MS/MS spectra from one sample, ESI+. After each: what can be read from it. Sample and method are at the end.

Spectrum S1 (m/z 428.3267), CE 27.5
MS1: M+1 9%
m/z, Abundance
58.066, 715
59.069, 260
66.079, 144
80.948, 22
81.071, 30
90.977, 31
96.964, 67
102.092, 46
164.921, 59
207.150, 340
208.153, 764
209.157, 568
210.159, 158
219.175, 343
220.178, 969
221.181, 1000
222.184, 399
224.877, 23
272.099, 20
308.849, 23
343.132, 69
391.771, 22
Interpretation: No annotation. tR 77 s.

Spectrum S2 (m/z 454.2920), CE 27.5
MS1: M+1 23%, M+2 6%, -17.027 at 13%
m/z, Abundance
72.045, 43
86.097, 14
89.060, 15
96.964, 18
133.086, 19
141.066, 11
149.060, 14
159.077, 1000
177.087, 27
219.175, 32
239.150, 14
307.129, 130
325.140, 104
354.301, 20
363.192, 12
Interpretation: C23H40N3O6+; most likely C23H36N2O6 as [M+NH4]+. No structure assigned. Likely class: Carboxylic acids and derivatives. tR 76 s.
Structure candidates for C23H36N2O6 [M+NH4]+, most likely first: CC(C)(C)c1cc(CCC(=O)OCCNC(=O)C(=O)NCCO)cc(C(C)(C)C)c1O (in silico), p=0.23; not listed, p=0.77
Fragment ions: 72.045 C3H6NO+; 159.077 C6H11N2O3+; 325.140 C15H21N2O6+

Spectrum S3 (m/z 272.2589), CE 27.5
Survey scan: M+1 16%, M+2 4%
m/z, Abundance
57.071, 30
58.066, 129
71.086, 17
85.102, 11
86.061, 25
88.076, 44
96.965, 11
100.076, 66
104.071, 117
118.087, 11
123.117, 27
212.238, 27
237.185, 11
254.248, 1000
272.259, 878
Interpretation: C16H34NO2+; most likely C16H33NO2 as [M+H]+. No structure assigned. tR 81 s.
Structure candidates for C16H33NO2 [M+H]+, most likely first: CCCCCCCCCCCCN1CCOC(O)C1 (in silico), p=0.11; not listed, p=0.89
Fragment ions: 58.066 C3H8N+; 88.076 C4H10NO+; 100.076 C5H10NO+; 104.071 C4H10NO2+; 254.248 C16H32NO+ (H2O lost); 272.259 C16H34NO2+ (precursor)

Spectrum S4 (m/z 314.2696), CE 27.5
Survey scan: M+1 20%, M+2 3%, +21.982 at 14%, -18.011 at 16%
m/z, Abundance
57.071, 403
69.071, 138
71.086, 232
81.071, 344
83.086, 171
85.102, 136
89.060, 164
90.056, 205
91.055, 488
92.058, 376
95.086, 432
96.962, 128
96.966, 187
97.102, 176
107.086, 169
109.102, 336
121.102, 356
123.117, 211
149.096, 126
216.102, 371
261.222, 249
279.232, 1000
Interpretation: Ion formula C18H36NO3+; adduct and structure open. tR 96 s.
Fragment ions: 57.071 C4H9+; 69.071 C5H9+; 71.086 C5H11+; 81.071 C6H9+; 83.086 C6H11+; 85.102 C6H13+; 91.055 C7H7+; 95.086 C7H11+; 97.102 C7H13+; 107.086 C8H11+; 109.102 C8H13+; 121.102 C9H13+; 123.117 C9H15+; 261.222 C18H29O+ (2 H2O + NH3 lost); 279.232 C18H31O2+ (H2O + NH3 lost)

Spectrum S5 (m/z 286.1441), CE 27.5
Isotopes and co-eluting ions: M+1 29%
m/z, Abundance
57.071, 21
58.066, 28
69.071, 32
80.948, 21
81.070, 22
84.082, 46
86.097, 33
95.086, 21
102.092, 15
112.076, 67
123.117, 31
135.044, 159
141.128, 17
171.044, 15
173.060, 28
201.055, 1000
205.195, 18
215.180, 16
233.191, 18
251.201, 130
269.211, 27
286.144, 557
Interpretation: C17H19NO3, seen as [M+H]+. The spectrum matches Piperine, O=C(C=CC=Cc1ccc2c(c1)OCO2)N1CCCCC1 (MSI level 2). Compound class: Alkaloids and derivatives. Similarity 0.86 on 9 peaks. tR 73 s.
Fragment ions: 69.071 C5H9+; 84.082 C5H10N+ tetrahydropyridinium (piperidine type); 86.097 C5H12N+ (piece *N1CCCCC1); 112.076 C6H10NO+ (piece *C(=O)N1CCCCC1); 135.044 C8H7O2+; 171.044 C11H7O2+; 173.060 C11H9O2+ (piece *C=CC=Cc1ccc2c(c1)OCO2); 201.055 C12H9O3+ (piece *C(=O)C=CC=Cc1ccc2c(c1)OCO2); 286.144 C17H20NO3+ (precursor)

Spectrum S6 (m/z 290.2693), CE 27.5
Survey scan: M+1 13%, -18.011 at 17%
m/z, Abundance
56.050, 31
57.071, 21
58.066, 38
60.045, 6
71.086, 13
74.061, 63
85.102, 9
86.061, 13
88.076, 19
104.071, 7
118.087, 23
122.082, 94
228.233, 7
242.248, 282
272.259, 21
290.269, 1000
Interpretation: C16H36NO3+; most likely C16H35NO3 as [M+H]+. No structure assigned. Likely class: Organonitrogen compounds. tR 69 s.
Structure candidates for C16H35NO3 [M+H]+, most likely first: N,N-bis(2-hydroxyethyl)dodecan-1-amine oxide, CCCCCCCCCCCC[N+]([O-])(CCO)CCO, p=0.49; not listed, p=0.51
Fragment ions: 56.050 C3H6N+; 57.071 C4H9+; 58.066 C3H8N+; 71.086 C5H11+; 74.061 C3H8NO+; 86.061 C4H8NO+; 88.076 C4H10NO+; 118.087 C5H12NO2+; 122.082 C4H12NO3+; 242.248 C15H32NO+ (CH4O2 lost); 272.259 C16H34NO2+ (H2O lost); 290.269 C16H36NO3+ (precursor)

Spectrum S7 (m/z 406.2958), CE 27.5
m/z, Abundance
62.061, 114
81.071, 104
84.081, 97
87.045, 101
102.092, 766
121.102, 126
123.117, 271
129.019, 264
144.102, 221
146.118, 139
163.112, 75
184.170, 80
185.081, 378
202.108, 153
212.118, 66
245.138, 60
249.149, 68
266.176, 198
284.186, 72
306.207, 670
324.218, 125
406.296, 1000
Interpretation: C24H40NO4+; most likely C24H39NO4 as [M+H]+. No structure assigned. tR 64 s.
Structure candidates for C24H39NO4 [M+H]+, most likely first: CC(C)(C)c1cc(CCC(=O)OCCN2C(C)(C)CC(O)CC2(C)C)ccc1O (in silico), p=0.19; not listed, p=0.81
Fragment ions: 62.061 C2H8NO+; 81.071 C6H9+; 84.081 C5H10N+; 87.045 C4H7O2+; 102.092 C5H12NO+; 121.102 C9H13+; 123.117 C9H15+; 129.019 C5H5O4+; 144.102 C7H14NO2+; 146.118 C7H16NO2+; 163.112 C11H15O+; 184.170 C11H22NO+; 185.081 C9H13O4+; 202.108 C9H16NO4+; 249.149 C15H21O3+; 266.176 C15H24NO3+; 284.186 C15H26NO4+; 306.207 C18H28NO3+; 324.218 C18H30NO4+ (C6H10 lost); 406.296 C24H40NO4+ (precursor)

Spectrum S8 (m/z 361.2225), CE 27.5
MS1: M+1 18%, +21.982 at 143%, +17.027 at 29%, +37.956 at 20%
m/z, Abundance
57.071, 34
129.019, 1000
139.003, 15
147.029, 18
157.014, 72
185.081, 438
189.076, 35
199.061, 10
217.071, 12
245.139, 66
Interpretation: Putatively Tributyl citrate (C18H32O7, [M+H]+): CCCCOC(=O)CC(O)(CC(=O)OCCCC)C(=O)OCCCC. Belongs to Organic acids and derivatives > Carboxylic acids and derivatives. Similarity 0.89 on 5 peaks. tR 102 s.
Fragment ions: 57.071 C4H9+ (piece *CCCC); 129.019 C5H5O4+; 157.014 C6H5O5+; 185.081 C9H13O4+

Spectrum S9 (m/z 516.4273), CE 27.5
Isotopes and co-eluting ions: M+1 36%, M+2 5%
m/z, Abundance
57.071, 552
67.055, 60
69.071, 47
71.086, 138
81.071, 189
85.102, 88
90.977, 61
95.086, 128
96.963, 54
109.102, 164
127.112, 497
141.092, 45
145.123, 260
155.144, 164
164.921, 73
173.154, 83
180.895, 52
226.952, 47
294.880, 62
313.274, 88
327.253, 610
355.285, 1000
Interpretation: C29H58NO6+; most likely C29H54O6 as [M+NH4]+. No structure assigned. Likely class: Glycerolipids. tR 96 s.
Fragment ions: 57.071 C4H9+; 67.055 C5H7+; 69.071 C5H9+; 71.086 C5H11+; 81.071 C6H9+; 85.102 C6H13+; 95.086 C7H11+; 109.102 C8H13+; 127.112 C8H15O+; 141.092 C8H13O2+; 145.123 C8H17O2+; 155.144 C10H19O+; 173.154 C10H21O2+; 327.253 C19H35O4+; 355.285 C21H39O4+

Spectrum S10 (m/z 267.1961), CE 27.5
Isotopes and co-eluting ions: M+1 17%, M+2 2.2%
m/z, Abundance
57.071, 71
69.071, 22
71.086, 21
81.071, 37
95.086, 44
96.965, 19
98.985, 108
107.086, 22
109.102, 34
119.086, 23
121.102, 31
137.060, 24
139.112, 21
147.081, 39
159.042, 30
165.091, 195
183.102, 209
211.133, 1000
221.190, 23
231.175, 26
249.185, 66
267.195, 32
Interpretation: C16H27O3+; most likely C16H26O3 as [M+H]+. No structure assigned. tR 97 s.
Fragment ions: 57.071 C4H9+; 95.086 C7H11+; 165.091 C10H13O2+; 183.102 C10H15O3+ (C6H12 lost); 211.133 C12H19O3+ (C4H8 lost); 249.185 C16H25O2+ (H2O lost); 267.195 C16H27O3+ (precursor)

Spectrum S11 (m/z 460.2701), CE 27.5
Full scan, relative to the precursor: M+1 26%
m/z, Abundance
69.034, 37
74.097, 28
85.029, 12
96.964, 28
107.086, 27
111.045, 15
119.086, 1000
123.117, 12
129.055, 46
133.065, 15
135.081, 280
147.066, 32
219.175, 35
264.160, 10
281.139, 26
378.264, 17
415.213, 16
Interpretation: Level 4: C26H38NO6+. tR 76 s.
Fragment ions: 119.086 C9H11+; 129.055 C6H9O3+; 135.081 C9H11O+

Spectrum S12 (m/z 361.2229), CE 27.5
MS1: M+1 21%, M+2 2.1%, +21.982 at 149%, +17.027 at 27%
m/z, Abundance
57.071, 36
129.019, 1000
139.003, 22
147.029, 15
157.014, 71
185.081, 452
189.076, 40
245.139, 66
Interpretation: Neutral formula C18H32O7 ([M+H]+); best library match Tributyl citrate, SMILES CCCCOC(=O)CC(O)(CC(=O)OCCCC)C(=O)OCCCC. (Organic acids and derivatives > Carboxylic acids and derivatives). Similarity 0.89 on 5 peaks. tR 92 s.
Fragment ions: 57.071 C4H9+ (piece *CCCC); 129.019 C5H5O4+; 157.014 C6H5O5+; 185.081 C9H13O4+

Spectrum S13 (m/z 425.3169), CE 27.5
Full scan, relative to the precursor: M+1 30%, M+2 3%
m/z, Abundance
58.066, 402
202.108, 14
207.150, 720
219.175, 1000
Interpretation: Ion formula C27H41N2O2+; adduct and structure open. tR 70 s.
Structure candidates for C27H40N2O2 [M+H]+, most likely first: CCN(CC(=O)Nc1c(C)cccc1C)Cc1cc(C(C)(C)C)c(O)c(C(C)(C)C)c1 (in silico), p=0.12; not listed, p=0.88
Fragment ions: 58.066 C3H8N+; 207.150 C12H19N2O+; 219.175 C15H23O+

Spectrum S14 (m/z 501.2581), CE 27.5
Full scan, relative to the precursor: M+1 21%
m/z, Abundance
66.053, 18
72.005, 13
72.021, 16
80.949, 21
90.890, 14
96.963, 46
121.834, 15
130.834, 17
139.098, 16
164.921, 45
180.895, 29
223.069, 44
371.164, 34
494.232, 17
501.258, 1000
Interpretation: No annotation. tR 79 s.

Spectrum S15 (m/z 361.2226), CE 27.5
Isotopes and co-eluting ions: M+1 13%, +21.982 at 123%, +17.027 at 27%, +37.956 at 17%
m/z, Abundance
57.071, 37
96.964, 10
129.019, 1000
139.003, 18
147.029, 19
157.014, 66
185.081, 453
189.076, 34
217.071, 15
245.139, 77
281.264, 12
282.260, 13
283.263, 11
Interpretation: [M+H]+, C18H32O7, CCCCOC(=O)CC(O)(CC(=O)OCCCC)C(=O)OCCCC, Tributyl citrate [level 2]. Class: Organic acids and derivatives / Carboxylic acids and derivatives. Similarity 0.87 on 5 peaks. tR 71 s.
Fragment ions: 57.071 C4H9+ (piece *CCCC); 129.019 C5H5O4+; 157.014 C6H5O5+; 185.081 C9H13O4+

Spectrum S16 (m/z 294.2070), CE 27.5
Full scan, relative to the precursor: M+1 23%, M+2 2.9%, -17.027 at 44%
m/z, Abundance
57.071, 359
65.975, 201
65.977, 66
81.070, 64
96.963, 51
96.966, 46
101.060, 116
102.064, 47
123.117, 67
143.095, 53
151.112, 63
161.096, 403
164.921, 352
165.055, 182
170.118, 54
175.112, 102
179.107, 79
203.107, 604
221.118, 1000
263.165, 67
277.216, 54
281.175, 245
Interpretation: Ion formula C17H28NO3+; adduct and structure open. tR 100 s.
Fragment ions: 57.071 C4H9+; 81.070 C6H9+; 101.060 C5H9O2+; 123.117 C9H15+; 151.112 C10H15O+; 161.096 C11H13O+; 165.055 C9H9O3+; 170.118 C9H16NO2+; 175.112 C12H15O+; 179.107 C11H15O2+; 221.118 C13H17O3+ (C4H11N lost); 263.165 C16H23O3+ (CH5N lost)

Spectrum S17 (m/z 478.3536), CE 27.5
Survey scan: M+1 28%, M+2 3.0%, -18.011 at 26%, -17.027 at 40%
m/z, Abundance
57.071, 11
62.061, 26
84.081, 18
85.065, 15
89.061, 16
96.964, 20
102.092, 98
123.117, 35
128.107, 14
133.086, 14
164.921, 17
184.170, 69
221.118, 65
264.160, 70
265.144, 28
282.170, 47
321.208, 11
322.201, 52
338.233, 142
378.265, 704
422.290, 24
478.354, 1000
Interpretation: Precursor ion composition C28H48NO5+; no structure assigned. tR 65 s.
Fragment ions: 102.092 C5H12NO+; 123.117 C9H15+; 184.170 C11H22NO+; 221.118 C13H17O3+; 264.160 C15H22NO3+; 338.233 C19H32NO4+; 378.265 C22H36NO4+; 478.354 C28H48NO5+ (precursor)

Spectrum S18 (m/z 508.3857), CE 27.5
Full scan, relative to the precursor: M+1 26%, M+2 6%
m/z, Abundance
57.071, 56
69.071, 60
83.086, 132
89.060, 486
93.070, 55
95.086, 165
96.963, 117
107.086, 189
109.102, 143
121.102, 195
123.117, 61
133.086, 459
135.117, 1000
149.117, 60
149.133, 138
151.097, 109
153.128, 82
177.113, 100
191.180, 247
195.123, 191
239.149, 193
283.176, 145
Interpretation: C26H54NO8+; most likely C26H50O8 as [M+NH4]+. No structure assigned. tR 97 s.
Fragment ions: 57.071 C4H9+; 69.071 C5H9+; 83.086 C6H11+; 89.060 C4H9O2+; 93.070 C7H9+; 95.086 C7H11+; 107.086 C8H11+; 109.102 C8H13+; 121.102 C9H13+; 123.117 C9H15+; 133.086 C6H13O3+; 135.117 C10H15+; 149.117 C7H17O3+; 149.133 C11H17+; 151.097 C6H15O4+; 153.128 C10H17O+; 177.113 C8H17O4+; 191.180 C14H23+; 195.123 C8H19O5+; 239.149 C10H23O6+; 283.176 C12H27O7+

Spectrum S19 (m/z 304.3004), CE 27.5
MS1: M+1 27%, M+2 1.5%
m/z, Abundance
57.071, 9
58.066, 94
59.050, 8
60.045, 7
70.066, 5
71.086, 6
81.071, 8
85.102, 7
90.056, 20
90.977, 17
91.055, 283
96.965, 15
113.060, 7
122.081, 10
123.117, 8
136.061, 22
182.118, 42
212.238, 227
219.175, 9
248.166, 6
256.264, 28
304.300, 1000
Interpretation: Benzododecinium, CCCCCCCCCCCC[N+](C)(C)Cc1ccccc1 or a close isomer (C21H38N, [M]+). Likely class: Benzene and substituted derivatives. tR 92 s.
Structure candidates for C21H38N [M]+, most likely first: Benzododecinium, CCCCCCCCCCCC[N+](C)(C)Cc1ccccc1, p=0.96; not listed, p=0.04
Fragment ions: 58.066 C3H8N+; 91.055 C7H7+; 212.238 C14H30N+ (C7H8 lost); 304.300 C21H38N+ (precursor)

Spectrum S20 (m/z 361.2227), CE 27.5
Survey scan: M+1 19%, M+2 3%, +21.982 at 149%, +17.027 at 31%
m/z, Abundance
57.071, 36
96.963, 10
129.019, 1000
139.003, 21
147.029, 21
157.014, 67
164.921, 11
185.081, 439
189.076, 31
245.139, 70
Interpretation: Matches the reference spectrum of Tributyl citrate. Formula C18H32O7, ion [M+H]+, structure CCCCOC(=O)CC(O)(CC(=O)OCCCC)C(=O)OCCCC. Class: Carboxylic acids and derivatives. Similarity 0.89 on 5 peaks. tR 81 s.
Fragment ions: 57.071 C4H9+ (piece *CCCC); 129.019 C5H5O4+; 157.014 C6H5O5+; 185.081 C9H13O4+

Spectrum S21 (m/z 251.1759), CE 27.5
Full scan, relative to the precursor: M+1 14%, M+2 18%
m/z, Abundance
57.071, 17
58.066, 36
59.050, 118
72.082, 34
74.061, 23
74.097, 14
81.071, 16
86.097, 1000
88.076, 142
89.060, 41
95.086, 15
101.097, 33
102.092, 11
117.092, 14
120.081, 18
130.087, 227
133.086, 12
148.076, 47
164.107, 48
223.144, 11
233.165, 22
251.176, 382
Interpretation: Lidocaine-N-Oxide, C14H22N2O2, [M+H]+, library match (level 2). SMILES c1cc(C)c(NC(=O)C[N+]([O-])(CC)CC)c(C)c1. Class: Organic acids and derivatives / Carboxylic acids and derivatives. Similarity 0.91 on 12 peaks. tR 59 s.
Fragment ions: 58.066 C3H8N+; 72.082 C4H10N+; 74.061 C3H8NO+; 74.097 C4H12N+; 86.097 C5H12N+; 88.076 C4H10NO+ (piece *[N+]([O-])(CC)CC); 120.081 C8H10N+ (piece *Nc1c(C)cccc1C); 130.087 C6H12NO2+ (piece *C(=O)C[N+]([O-])(CC)CC); 148.076 C9H10NO+ (piece *C(=O)Nc1c(C)cccc1C); 164.107 C10H14NO+ (piece *CC(=O)Nc1c(C)cccc1C); 233.165 C14H21N2O+ (H2O lost); 251.176 C14H23N2O2+ (precursor)

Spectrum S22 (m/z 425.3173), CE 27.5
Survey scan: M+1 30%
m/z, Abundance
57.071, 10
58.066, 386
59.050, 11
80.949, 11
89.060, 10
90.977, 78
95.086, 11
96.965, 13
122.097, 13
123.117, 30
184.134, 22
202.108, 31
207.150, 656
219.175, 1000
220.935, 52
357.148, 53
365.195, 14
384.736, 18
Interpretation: Ion formula C27H41N2O2+; adduct and structure open. tR 91 s.
Structure candidates for C27H40N2O2 [M+H]+, most likely first: CCN(CC(=O)Nc1c(C)cccc1C)Cc1cc(C(C)(C)C)c(O)c(C(C)(C)C)c1 (in silico), p=0.12; not listed, p=0.88
Fragment ions: 58.066 C3H8N+; 207.150 C12H19N2O+; 219.175 C15H23O+

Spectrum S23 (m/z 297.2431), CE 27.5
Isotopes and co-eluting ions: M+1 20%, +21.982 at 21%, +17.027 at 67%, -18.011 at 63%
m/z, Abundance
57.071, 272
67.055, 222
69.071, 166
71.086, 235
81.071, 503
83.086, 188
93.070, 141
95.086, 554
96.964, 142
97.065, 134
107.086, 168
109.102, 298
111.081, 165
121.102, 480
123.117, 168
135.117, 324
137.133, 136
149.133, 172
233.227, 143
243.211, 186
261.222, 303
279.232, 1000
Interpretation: Ion formula C18H33O3+; adduct and structure open. tR 95 s.
Fragment ions: 57.071 C4H9+; 67.055 C5H7+; 69.071 C5H9+; 71.086 C5H11+; 81.071 C6H9+; 83.086 C6H11+; 93.070 C7H9+; 95.086 C7H11+; 97.065 C6H9O+; 107.086 C8H11+; 109.102 C8H13+; 111.081 C7H11O+; 121.102 C9H13+; 123.117 C9H15+; 135.117 C10H15+; 137.133 C10H17+; 149.133 C11H17+; 233.227 C17H29+ (CH2O2 + H2O lost); 243.211 C18H27+ (3 H2O lost); 261.222 C18H29O+ (2 H2O lost); 279.232 C18H31O2+ (H2O lost)

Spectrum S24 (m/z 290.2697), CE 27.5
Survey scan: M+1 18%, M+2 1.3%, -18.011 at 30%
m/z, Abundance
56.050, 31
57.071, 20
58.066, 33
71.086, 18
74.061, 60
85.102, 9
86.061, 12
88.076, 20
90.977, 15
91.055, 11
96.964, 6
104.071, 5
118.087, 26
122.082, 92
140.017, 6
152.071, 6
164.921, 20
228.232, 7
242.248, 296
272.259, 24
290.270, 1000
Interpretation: C16H36NO3+; most likely C16H35NO3 as [M+H]+. No structure assigned. Likely class: Organonitrogen compounds. tR 89 s.
Structure candidates for C16H35NO3 [M+H]+, most likely first: N,N-bis(2-hydroxyethyl)dodecan-1-amine oxide, CCCCCCCCCCCC[N+]([O-])(CCO)CCO, p=0.49; not listed, p=0.51
Fragment ions: 56.050 C3H6N+; 57.071 C4H9+; 58.066 C3H8N+; 71.086 C5H11+; 74.061 C3H8NO+; 86.061 C4H8NO+; 88.076 C4H10NO+; 118.087 C5H12NO2+; 122.082 C4H12NO3+; 242.248 C15H32NO+ (CH4O2 lost); 272.259 C16H34NO2+ (H2O lost); 290.270 C16H36NO3+ (precursor)

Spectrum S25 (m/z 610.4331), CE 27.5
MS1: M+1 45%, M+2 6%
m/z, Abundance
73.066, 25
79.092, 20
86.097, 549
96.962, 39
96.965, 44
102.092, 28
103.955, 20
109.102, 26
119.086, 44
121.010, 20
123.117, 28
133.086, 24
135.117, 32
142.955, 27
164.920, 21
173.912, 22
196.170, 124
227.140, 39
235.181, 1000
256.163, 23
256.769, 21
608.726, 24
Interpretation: Unassigned. tR 67 s.

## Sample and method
Organism: Homo sapiens
Instrument: Thermo Q Exactive Orbitrap
Preparation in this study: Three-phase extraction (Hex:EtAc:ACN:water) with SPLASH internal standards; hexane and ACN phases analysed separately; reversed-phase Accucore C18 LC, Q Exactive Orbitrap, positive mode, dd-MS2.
Extract: acetonitrile phase (polar lipids)
Material: adipose tissue
Clinical group: healthy
Sample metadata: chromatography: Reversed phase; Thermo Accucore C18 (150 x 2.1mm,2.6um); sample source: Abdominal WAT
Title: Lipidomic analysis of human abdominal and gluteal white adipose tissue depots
